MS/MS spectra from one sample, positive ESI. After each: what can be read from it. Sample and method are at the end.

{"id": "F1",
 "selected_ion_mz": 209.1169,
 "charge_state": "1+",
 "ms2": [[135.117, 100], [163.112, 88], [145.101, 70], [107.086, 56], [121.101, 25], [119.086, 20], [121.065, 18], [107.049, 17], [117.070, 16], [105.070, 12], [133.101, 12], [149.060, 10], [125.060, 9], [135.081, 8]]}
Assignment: No confident match or formula. Retention 196 s.

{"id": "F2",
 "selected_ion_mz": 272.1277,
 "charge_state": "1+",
 "ms2": [[201.054, 100, "C12H9O3+ (loss of C4H9N)"], [272.128, 53, "C16H18NO3+ precursor"], [135.044, 23, "C8H7O2+"], [173.060, 4, "C11H9O2+ (loss of C5H9NO)"], [143.049, 3, "C10H7O+"], [115.054, 3, "C9H7+"], [171.044, 3, "C11H7O2+"]]}
Assignment: [M+H]+ of C16H17NO3. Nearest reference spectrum Piperyline, O=C(C=CC=Cc1ccc2c(c1)OCO2)N1CCCC1; the fit is partial, so an isomer is as likely. Retention 247 s.

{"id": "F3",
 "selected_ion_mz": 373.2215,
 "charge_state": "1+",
 "ms2": [[135.117, 100, "C10H15+"], [193.159, 70, "C13H21O+"], [175.148, 69, "C13H19+"], [109.101, 65, "C8H13+"], [211.169, 54, "C13H23O2+"], [119.086, 35, "C9H11+"], [133.101, 22, "C10H13+"], [137.096, 22, "C9H13O+"], [121.101, 13, "C9H13+"], [123.081, 12, "C8H11O+"], [151.148, 11, "C11H19+"], [107.086, 11, "C8H11+"], [149.132, 10, "C11H17+"], [179.070, 9]]}
Assignment: 3,5,5-Trimethyl-4-[3-(beta-D-glucopyranosyloxy)butyl]-2-cyclohexene-1-one, C19H32O7, [M+H]+, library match (level 2). SMILES CC1=CC(=O)CC(C)(C)C1CCC(C)OC1OC(CO)C(O)C(O)C1O The isomer CC1=C(CCC(C)OC2OC(CO)C(O)C(O)C2O)C(C)(C)CC(=O)C1 fits about as well. Retention 162 s.

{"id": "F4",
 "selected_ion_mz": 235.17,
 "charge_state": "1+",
 "ms2": [[137.096, 100, "C9H13O+ (loss of C6H10O)"], [179.106, 94, "C11H15O2+ (loss of C4H8)"], [151.112, 78, "C10H15O+ (loss of C5H8O)"], [119.086, 68, "C9H11+"], [189.164, 64, "C14H21+ (loss of CH2O2)"], [217.158, 61, "C15H21O+ (loss of H2O)"], [107.086, 55, "C8H11+"], [135.117, 46, "C10H15+"], [235.169, 46, "C15H23O2+ precursor"], [125.096, 44], [109.102, 41], [161.096, 36, "C11H13O+ (loss of C4H10O)"], [121.101, 32, "C9H13+"], [175.111, 30, "C12H15O+ (loss of C3H8O)"]]}
Assignment: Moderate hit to Zerumbone epoxide, CC1=CCCC2(C)OC2CC(C)(C)C=CC1=O; C15H22O2 as [M+H]+. The formula is firmer than the structure. (Organic oxygen compounds / Organooxygen compounds). Retention 201 s.

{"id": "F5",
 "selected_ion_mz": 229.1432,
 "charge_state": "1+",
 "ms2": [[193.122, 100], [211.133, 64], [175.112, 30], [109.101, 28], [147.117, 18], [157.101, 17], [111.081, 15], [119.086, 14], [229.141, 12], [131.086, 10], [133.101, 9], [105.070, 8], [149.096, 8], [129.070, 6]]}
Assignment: No annotation. Retention 243 s.

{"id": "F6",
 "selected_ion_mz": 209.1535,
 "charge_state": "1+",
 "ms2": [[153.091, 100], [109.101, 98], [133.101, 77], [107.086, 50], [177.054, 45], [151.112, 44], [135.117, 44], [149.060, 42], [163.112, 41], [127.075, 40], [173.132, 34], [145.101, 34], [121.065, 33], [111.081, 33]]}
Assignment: No annotation. Retention 182 s.

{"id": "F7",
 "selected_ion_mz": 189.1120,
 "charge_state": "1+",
 "ms2": [[125.096, 100, "C8H13O+ (loss of CH2O2 + H2O)"], [189.112, 30, "C9H17O4+ precursor"], [107.086, 21, "C8H11+ (loss of CH6O4)"], [171.101, 15, "C9H15O3+ (loss of H2O)"], [135.080, 9, "C9H11O+ (loss of 3 H2O)"], [153.091, 6, "C9H13O2+ (loss of 2 H2O)"], [143.106, 5, "C8H15O2+ (loss of CH2O2)"]]}
Assignment: Tentative: Azelaic acid (C9H16O4, [M+H]+), O=C(O)CCCCCCCC(=O)O, or a close isomer. In shorthand, FA 9:1;O2. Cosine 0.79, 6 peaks. Retention 161 s.

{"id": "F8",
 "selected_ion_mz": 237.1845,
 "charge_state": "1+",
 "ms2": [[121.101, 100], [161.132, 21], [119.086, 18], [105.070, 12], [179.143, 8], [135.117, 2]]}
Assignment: Unknown. Retention 237 s.

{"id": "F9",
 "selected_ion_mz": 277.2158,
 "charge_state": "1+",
 "ms2": [[277.216, 100, "C18H29O2+ precursor"], [107.086, 40, "C8H11+"], [135.117, 37, "C10H15+"], [121.101, 28, "C9H13+"], [163.112, 21, "C11H15O+"], [151.112, 19, "C10H15O+"], [149.132, 19, "C11H17+"], [133.101, 19, "C10H13+"], [105.070, 18, "C8H9+"], [259.205, 17, "C18H27O+ (loss of H2O)"], [119.086, 17, "C9H11+"], [161.132, 16, "C12H17+"], [109.102, 16, "C8H13+"], [147.117, 14, "C11H15+"]]}
Assignment: Tentative: FA 18:4 (C18H28O2, [M+H]+). The chain is known only by its carbons and double bonds. Class: fatty acid. Retention 228 s.

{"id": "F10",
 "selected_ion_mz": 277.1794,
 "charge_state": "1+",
 "ms2": [[177.091, 100, "C11H13O2+"], [145.065, 40, "C10H9O+"], [137.060, 23, "C8H9O2+"], [162.067, 10], [117.070, 5, "C9H9+"], [175.075, 3, "C11H11O2+"], [259.169, 3, "C17H23O2+ (loss of H2O)"], [277.177, 3, "C17H25O3+ precursor"], [189.091, 2, "C12H13O2+ (loss of C5H12O)"], [163.075, 2, "C10H11O2+"]]}
Assignment: [M+H-H2O]+, C17H26O4, CCCCCC(O)CC(=O)CCc1ccc(O)c(OC)c1, 6-Gingerol [level 2]. Belongs to Benzenoids / Phenols. Retention 246 s.

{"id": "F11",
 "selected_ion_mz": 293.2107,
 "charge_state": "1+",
 "ms2": [[293.211, 100, "C18H29O3+ precursor"], [275.200, 79, "C18H27O2+ (loss of H2O)"], [107.086, 43, "C8H11+"], [149.096, 38, "C10H13O+"], [151.112, 38, "C10H15O+"], [137.096, 36], [163.111, 35, "C11H15O+"], [119.086, 28, "C9H11+"], [133.101, 28, "C10H13+"], [125.096, 27], [109.101, 27, "C8H13+"], [121.101, 26, "C9H13+"], [147.117, 26, "C11H15+"], [105.070, 25, "C8H9+"]]}
Assignment: [M+H]+ of C18H28O3. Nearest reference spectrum 8-[3-oxo-2-[(E)-pent-2-enyl]cyclopenten-1-yl]octanoic acid, C(CCCCC(=O)O)CCC1=C(CC=CCC)C(=O)CC1; the fit is partial, so an isomer is as likely. Belongs to Fatty Acyls. Retention 233 s.

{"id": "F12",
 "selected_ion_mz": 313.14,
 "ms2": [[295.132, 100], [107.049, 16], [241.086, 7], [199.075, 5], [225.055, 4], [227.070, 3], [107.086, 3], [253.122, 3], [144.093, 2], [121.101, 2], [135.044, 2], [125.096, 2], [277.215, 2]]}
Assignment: No confident match or formula. Retention 220 s.

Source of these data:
Listed for the study as a whole: Homo sapiens, Felis catus
MS platform: qExactive
Extract: 70% methanol swab extract
Method: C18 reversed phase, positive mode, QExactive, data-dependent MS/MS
Project: Fermentation Festival Samples GNPS
Keywords: Fermentation
Repository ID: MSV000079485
